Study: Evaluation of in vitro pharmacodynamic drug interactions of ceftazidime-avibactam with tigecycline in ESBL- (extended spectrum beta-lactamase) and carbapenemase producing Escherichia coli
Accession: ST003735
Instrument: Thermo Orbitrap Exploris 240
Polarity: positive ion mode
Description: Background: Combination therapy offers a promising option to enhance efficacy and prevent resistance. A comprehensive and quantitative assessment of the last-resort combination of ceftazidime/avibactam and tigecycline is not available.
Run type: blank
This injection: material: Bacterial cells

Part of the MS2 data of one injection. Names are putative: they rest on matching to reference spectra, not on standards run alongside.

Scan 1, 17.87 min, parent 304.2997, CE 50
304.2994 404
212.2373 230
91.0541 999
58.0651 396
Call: [M]+ of C21H38N: Benzododecinium, CCCCCCCCCCCC[N+](C)(C)Cc1ccccc1, or an isomer much like it. Likely class: Benzene and substituted derivatives.
Peaks: 304.2994 C21H38N+ (precursor); 212.2373 C14H30N+; 91.0541 C7H7+; 58.0651 C3H8N+
Possible structures for C21H38N [M]+ (probability): Benzododecinium, CCCCCCCCCCCC[N+](C)(C)Cc1ccccc1 (97%); other (3%)

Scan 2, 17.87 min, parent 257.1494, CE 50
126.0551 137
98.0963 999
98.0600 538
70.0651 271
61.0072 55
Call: C12H21N2O4+; most likely C12H20N2O4 as [M+H]+. No structure assigned. Likely class: Carboxylic acids and derivatives.
Peaks: 126.0551 C6H8NO2+; 98.0963 C6H12N+; 98.0600 C5H8NO+; 70.0651 C4H8N+
Possible structures for C12H20N2O4 [M+H]+ (probability): CCC(C)C(NC(=O)CN1CCCC1=O)C(=O)O (10%); CC(C)CC(NC(=O)C1CCCN1C=O)C(=O)O (in silico) (6%); CCC(C)C(NC(=O)C1CCCN1C=O)C(=O)O (in silico) (5%); CC(C)CC(NC(=O)CN1CCCC1=O)C(=O)O (3%); other (76%)

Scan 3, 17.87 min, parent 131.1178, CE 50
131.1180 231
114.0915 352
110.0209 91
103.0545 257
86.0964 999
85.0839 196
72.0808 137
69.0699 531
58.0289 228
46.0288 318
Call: C6H15N2O+; most likely C6H14N2O as [M+H]+. No structure assigned.
Peaks: 131.1180 C6H15N2O+ (precursor); 114.0915 C6H12NO+; 86.0964 C5H12N+; 72.0808 C4H10N+; 69.0699 C5H9+; 58.0289 C2H4NO+; 46.0288 CH4NO+
Possible structures for C6H14N2O [M+H]+ (probability): N-(5-aminopentyl)formamide, NCCCCCNC=O (45%); other (55%)

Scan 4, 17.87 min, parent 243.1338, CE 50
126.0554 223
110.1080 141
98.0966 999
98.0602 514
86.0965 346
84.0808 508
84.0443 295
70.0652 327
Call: Composition C11H19N2O4+; not identified further.
Peaks: 126.0554 C6H8NO2+; 98.0966 C6H12N+; 98.0602 C5H8NO+; 86.0965 C5H12N+; 84.0808 C5H10N+; 84.0443 C4H6NO+; 70.0652 C4H8N+

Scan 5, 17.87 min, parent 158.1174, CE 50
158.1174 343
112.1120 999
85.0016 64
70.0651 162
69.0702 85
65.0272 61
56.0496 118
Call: C8H16NO2+; most likely C8H15NO2 as [M+H]+. No structure assigned. Likely class: Carboxylic acids and derivatives.
Peaks: 158.1174 C8H16NO2+ (precursor); 112.1120 C7H14N+; 70.0651 C4H8N+; 69.0702 C5H9+; 56.0496 C3H6N+
Possible structures for C8H15NO2 [M+H]+ (probability): 2-(ethenylamino)-4-methylpentanoic acid, C=CNC(CC(C)C)C(=O)O (18%); 2-methyl-4-(2-methylpropyl)-1,3-oxazolidin-5-one, CC(C)CC1NC(C)OC1=O (9%); 2-(pentylideneamino)propanoic acid, CCCCC=NC(C)C(=O)O (6%); C=CNC(C(=O)O)C(C)CC (in silico) (5%); other (62%)

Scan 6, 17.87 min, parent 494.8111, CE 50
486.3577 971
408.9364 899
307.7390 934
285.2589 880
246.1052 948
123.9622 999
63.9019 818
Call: No annotation.

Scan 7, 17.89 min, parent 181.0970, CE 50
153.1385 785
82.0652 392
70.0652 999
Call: Composition C9H13N2O2+; not identified further.
Peaks: 82.0652 C5H8N+; 70.0652 C4H8N+

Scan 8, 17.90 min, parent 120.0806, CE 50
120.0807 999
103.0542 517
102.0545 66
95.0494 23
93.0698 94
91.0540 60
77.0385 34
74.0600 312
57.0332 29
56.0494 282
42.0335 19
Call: Composition C8H10N+; not identified further. May be an in-source fragment.
Peaks: 120.0807 C8H10N+ (precursor); 103.0542 C8H7+; 93.0698 C7H9+; 91.0540 C7H7+; 77.0385 C6H5+; 56.0494 C3H6N+

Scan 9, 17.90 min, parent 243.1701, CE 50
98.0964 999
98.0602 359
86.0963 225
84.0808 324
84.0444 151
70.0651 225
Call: Composition C12H23N2O3+; not identified further.
Peaks: 98.0964 C6H12N+; 98.0602 C5H8NO+; 86.0963 C5H12N+; 84.0808 C5H10N+; 84.0444 C4H6NO+; 70.0651 C4H8N+

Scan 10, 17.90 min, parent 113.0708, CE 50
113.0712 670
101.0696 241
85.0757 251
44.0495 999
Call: Composition C5H9N2O+; not identified further.
Peaks: 113.0712 C5H9N2O+ (precursor); 85.0757 C4H9N2+; 44.0495 C2H6N+

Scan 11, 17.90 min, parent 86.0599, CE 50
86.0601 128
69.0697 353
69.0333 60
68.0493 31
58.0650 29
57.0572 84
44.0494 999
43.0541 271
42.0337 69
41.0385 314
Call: C4H8NO+; most likely C4H7NO as [M+H]+. No structure assigned.
Peaks: 86.0601 C4H8NO+ (precursor); 69.0333 C4H5O+; 44.0494 C2H6N+; 43.0541 C3H7+; 42.0337 C2H4N+; 41.0385 C3H5+
Possible structures for C4H7NO [M+H]+ (probability): pyrrolidin-3-one, O=C1CCNC1 (10%); 2-methylazetidin-3-one, CC1NCC1=O (3%); other (87%)

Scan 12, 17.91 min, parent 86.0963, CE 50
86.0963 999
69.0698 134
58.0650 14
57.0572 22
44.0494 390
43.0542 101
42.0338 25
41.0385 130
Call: Composition C5H12N+; not identified further. May be an in-source fragment.
Peaks: 86.0963 C5H12N+ (precursor); 69.0698 C5H9+; 44.0494 C2H6N+; 43.0542 C3H7+; 42.0338 C2H4N+; 41.0385 C3H5+

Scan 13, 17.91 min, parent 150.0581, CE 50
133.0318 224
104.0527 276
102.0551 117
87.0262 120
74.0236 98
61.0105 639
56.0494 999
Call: Neutral formula C5H11NO2S ([M+H]+); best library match Methionine, SMILES CSCCC(N)C(=O)O.
Peaks: 133.0318 C5H9O2S+; 104.0527 C4H10NS+; 102.0551 C4H8NO2+; 87.0262 C4H7S+; 74.0236 C2H4NO2+; 61.0105 C2H5S+; 56.0494 C3H6N+

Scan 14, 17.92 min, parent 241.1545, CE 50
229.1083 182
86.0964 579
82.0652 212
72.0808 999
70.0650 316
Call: Composition C12H21N2O3+; not identified further. Likely class: Carboxylic acids and derivatives.
Peaks: 86.0964 C5H12N+; 82.0652 C5H8N+; 72.0808 C4H10N+; 70.0650 C4H8N+

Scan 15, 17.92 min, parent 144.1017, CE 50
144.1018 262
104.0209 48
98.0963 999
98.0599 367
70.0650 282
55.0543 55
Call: Composition C7H14NO2+; not identified further. Likely class: Carboxylic acids and derivatives.
Peaks: 144.1018 C7H14NO2+ (precursor); 98.0963 C6H12N+; 98.0599 C5H8NO+; 70.0650 C4H8N+; 55.0543 C4H7+

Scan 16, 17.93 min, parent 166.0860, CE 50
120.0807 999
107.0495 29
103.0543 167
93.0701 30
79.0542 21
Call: Neutral formula C9H11NO2 ([M+H]+); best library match Phenylalanine, SMILES NC(Cc1ccccc1)C(=O)O.
Peaks: 120.0807 C8H10N+; 107.0495 C7H7O+; 103.0543 C8H7+; 93.0701 C7H9+; 79.0542 C6H7+

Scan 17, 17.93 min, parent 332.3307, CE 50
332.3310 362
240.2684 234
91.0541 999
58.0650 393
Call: Composition C23H42N+; not identified further. Likely class: Benzene and substituted derivatives.
Peaks: 332.3310 C23H42N+ (precursor); 240.2684 C16H34N+; 91.0541 C7H7+; 58.0650 C3H8N+

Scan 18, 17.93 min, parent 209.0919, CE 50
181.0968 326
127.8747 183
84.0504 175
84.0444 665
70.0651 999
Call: Composition C10H13N2O3+; not identified further.
Peaks: 181.0968 C9H13N2O2+; 84.0444 C4H6NO+; 70.0651 C4H8N+

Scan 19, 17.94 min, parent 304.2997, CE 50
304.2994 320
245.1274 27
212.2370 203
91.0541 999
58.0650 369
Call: [M]+ of C21H38N: Benzododecinium, CCCCCCCCCCCC[N+](C)(C)Cc1ccccc1, or an isomer much like it. Likely class: Benzene and substituted derivatives.
Peaks: 304.2994 C21H38N+ (precursor); 212.2370 C14H30N+; 91.0541 C7H7+; 58.0650 C3H8N+
Possible structures for C21H38N [M]+ (probability): Benzododecinium, CCCCCCCCCCCC[N+](C)(C)Cc1ccccc1 (97%); other (3%)

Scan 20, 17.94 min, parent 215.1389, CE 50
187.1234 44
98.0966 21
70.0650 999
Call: C10H19N2O3+; most likely C10H18N2O3 as [M+H]+. No structure assigned. Likely class: Carboxylic acids and derivatives.
Peaks: 70.0650 C4H8N+
Possible structures for C10H18N2O3 [M+H]+ (probability): H-Pro-Val-OH, CC(C)C(NC(=O)C1CCCN1)C(=O)O (41%); other (59%)
